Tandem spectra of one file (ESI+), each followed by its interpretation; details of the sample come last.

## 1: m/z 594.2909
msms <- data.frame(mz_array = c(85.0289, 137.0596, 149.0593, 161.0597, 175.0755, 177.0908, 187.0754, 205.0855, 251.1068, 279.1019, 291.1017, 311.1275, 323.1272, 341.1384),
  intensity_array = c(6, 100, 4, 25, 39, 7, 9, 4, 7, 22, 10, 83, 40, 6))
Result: C30H44NO11+; most likely C30H40O11 as [M+NH4]+. No structure assigned. Class: 2-arylbenzofuran flavonoids. Confidence 0.98. It comes off at 6.6 min.
Fragment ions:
85.0289: C4H5O2+
137.0596: C8H9O2+
149.0593: C9H9O2+
161.0597: C10H9O2+
175.0755: C11H11O2+
177.0908: C11H13O2+
187.0754: C12H11O2+
251.1068: C17H15O2+
279.1019: C18H15O3+
291.1017: C19H15O3+
311.1275: C19H19O4+
323.1272: C20H19O4+
341.1384: C20H21O5+
Structure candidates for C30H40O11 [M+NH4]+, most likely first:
CCCCOCC=Cc1cc(OC)c2c(c1)C(CO)C(c1ccc(OC3OC(CO)C(O)C(O)C3O)c(OC)c1)O2 (in silico) 0.12
none of these 0.88

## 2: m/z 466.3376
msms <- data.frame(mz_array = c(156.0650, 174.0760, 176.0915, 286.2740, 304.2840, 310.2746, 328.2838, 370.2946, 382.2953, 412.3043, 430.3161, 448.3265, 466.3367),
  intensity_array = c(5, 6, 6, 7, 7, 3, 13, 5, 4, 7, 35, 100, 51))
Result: C23H48NO8+; most likely C23H47NO8 as [M+H]+. No structure assigned. Class: Organooxygen compounds. Confidence 0.95. It comes off at 6.7 min.
Fragment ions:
156.0650: C7H10NO3+
174.0760: C7H12NO4+
176.0915: C7H14NO4+
286.2740: C17H36NO2+ (C6H12O6 lost)
304.2840: C17H38NO3+ (C6H10O5 lost)
328.2838: C19H38NO3+ (C4H10O5 lost)
370.2946: C21H40NO4+ (C2H8O4 lost)
382.2953: C22H40NO4+ (CH8O4 lost)
412.3043: C23H42NO5+ (3 H2O lost)
430.3161: C23H44NO6+ (2 H2O lost)
448.3265: C23H46NO7+ (H2O lost)
466.3367: C23H48NO8+ precursor

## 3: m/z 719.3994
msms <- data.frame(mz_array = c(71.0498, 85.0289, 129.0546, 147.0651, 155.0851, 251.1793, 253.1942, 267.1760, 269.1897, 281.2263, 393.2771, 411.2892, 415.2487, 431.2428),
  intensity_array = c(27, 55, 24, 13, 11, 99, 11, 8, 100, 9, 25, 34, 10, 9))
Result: Ion formula C39H59O12+; adduct and structure open. Class: Steroids and steroid derivatives. Confidence 1.00. It comes off at 6.7 min.
Fragment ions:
71.0498: C4H7O+
85.0289: C4H5O2+
129.0546: C6H9O3+
147.0651: C6H11O4+
155.0851: C12H11+
251.1793: C19H23+
253.1942: C19H25+
269.1897: C19H25O+
281.2263: C21H29+
411.2892: C27H39O3+
415.2487: C25H35O5+
431.2428: C25H35O6+

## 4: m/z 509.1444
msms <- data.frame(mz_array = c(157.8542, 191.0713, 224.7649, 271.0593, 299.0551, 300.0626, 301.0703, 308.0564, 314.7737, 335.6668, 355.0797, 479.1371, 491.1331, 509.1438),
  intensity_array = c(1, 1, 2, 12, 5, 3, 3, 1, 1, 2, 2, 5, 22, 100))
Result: C27H25O10+; most likely C27H24O10 as [M+H]+. No structure assigned. Confidence 0.96. It comes off at 7.0 min.
Fragment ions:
271.0593: C15H11O5+
299.0551: C16H11O6+
300.0626: C16H12O6+•
301.0703: C16H13O6+
491.1331: C27H23O9+ (H2O lost)
509.1438: C27H25O10+ precursor
Structure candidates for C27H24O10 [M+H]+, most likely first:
COc1ccc(-c2coc3c4c(ccc3c2=O)OC(c2cc(OC)c(O)c(OC)c2)C(CO)O4)cc1O 0.18
COc1cc(-c2coc3c4c(ccc3c2=O)OC(c2cc(OC)c(O)c(OC)c2)C(CO)O4)ccc1O (in silico) 0.05
none of these 0.77

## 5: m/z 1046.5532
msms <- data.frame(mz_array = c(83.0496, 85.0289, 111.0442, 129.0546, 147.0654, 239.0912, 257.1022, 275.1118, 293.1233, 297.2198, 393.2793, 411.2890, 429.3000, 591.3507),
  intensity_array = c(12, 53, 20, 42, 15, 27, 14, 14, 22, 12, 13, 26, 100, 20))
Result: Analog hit: Pennogenin rahamnosyl chacotrioside | CC1CCC2(OC1)OC1CC3C4CC=C5CC(OC6OC(CO)C(OC7OC(C)C(OC8OC(C)C(O)C(O)C8O)C(O)C7O)C(O)C6OC6OC(C)C(O)C(O)C6O)CCC5(C)C4CCC3(C)C1C2C | [M+NH4]+ | delta +13.9793 | +O -H2. So [M+NH4]+ of C51H80O21. The scaffold is a hypothesis. It comes off at 6.7 min.
Fragment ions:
85.0289: C4H5O2+
111.0442: C6H7O2+
129.0546: C6H9O3+
147.0654: C6H11O4+
239.0912: C12H15O5+
257.1022: C12H17O6+
275.1118: C12H19O7+
293.1233: C12H21O8+
411.2890: C27H39O3+
429.3000: C27H41O4+

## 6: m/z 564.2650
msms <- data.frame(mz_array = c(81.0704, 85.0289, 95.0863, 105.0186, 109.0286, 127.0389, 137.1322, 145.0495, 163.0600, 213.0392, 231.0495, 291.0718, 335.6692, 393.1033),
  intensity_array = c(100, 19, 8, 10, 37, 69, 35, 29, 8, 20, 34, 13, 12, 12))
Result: C25H42NO13+; most likely C25H38O13 as [M+NH4]+. No structure assigned. Confidence 0.98. It comes off at 6.5 min.
Fragment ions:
81.0704: C6H9+
85.0289: C4H5O2+
95.0863: C7H11+
105.0186: C3H5O4+
109.0286: C6H5O2+
127.0389: C6H7O3+
137.1322: C10H17+
145.0495: C6H9O4+
163.0600: C6H11O5+
213.0392: C9H9O6+
231.0495: C9H11O7+
291.0718: C11H15O9+
393.1033: C15H21O12+ (C10H21NO lost)

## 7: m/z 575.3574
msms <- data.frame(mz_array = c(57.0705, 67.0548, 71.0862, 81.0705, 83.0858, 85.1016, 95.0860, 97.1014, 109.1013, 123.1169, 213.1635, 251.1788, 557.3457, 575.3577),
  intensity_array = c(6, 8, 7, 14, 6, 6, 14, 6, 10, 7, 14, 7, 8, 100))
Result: Ion formula C33H51O8+; adduct and structure open. Confidence 0.98. It comes off at 6.8 min.
Fragment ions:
57.0705: C4H9+
67.0548: C5H7+
71.0862: C5H11+
81.0705: C6H9+
83.0858: C6H11+
85.1016: C6H13+
95.0860: C7H11+
97.1014: C7H13+
109.1013: C8H13+
123.1169: C9H15+
213.1635: C16H21+
251.1788: C19H23+
557.3457: C33H49O7+ (H2O lost)
575.3577: C33H51O8+ precursor
Structure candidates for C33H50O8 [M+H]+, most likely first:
CC1CCC2(OC1)OC1C=C3C4CC=C5CC(OC6OC(CO)C(O)C(O)C6O)CCC5(C)C4CCC3(C)C1C2C (in silico) 0.12
none of these 0.88

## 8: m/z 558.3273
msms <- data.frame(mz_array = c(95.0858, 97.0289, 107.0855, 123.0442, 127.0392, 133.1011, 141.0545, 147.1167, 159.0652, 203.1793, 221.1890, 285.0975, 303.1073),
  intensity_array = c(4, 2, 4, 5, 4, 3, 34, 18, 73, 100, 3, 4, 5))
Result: C28H48NO10+; most likely C28H44O10 as [M+NH4]+. No structure assigned. Confidence 0.95. It comes off at 6.6 min.
Fragment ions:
107.0855: C8H11+
123.0442: C7H7O2+
141.0545: C7H9O3+
147.1167: C11H15+
159.0652: C7H11O4+
203.1793: C15H23+
303.1073: C13H19O8+

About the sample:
Organism: Arisaema triphyllum
Instrument: Orbitrap Fusion
Setting: botanical garden, adult live plants
Material: stem
Project: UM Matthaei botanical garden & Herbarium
Keywords: Plant peptides
